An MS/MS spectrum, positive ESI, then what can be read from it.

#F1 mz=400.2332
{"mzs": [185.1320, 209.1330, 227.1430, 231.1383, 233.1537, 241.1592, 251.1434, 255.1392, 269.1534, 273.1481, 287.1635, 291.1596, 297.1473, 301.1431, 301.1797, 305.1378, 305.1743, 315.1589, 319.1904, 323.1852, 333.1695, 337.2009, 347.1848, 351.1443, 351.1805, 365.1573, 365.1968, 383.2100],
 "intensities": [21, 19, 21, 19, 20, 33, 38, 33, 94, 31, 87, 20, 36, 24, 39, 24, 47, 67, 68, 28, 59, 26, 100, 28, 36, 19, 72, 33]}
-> Ion C20H34NO7+, likely [M+NH4]+ of C20H30O7; structure open. RT 492 s.
Peaks: 185.1320 C14H17+; 209.1330 C16H17+; 233.1537 C15H21O2+; 241.1592 C17H21O+; 251.1434 C18H19O+; 269.1534 C18H21O2+; 273.1481 C17H21O3+; 287.1635 C18H23O3+; 291.1596 C17H23O4+; 301.1431 C18H21O4+ loss of C2H13NO3; 301.1797 C19H25O3+ loss of CH9NO4; 305.1378 C17H21O5+ loss of C3H13NO2; 305.1743 C18H25O4+ loss of C2H9NO3; 315.1589 C19H23O4+ loss of CH11NO3; 319.1904 C19H27O4+ loss of CH7NO3; 323.1852 C18H27O5+ loss of C2H7NO2; 333.1695 C19H25O5+ loss of CH9NO2; 337.2009 C19H29O5+ loss of CH5NO2; 347.1848 C20H27O5+ loss of 2 H2O + NH3; 351.1805 C19H27O6+ loss of CH7NO; 365.1968 C20H29O6+ loss of H2O + NH3

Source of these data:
Source given for the study: environmental samples
Mass spectrometer: Q Exactive
Sample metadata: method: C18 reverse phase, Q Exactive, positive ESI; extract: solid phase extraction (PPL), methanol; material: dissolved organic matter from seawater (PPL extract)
Data set: Lab ETNP 2017 and 2018
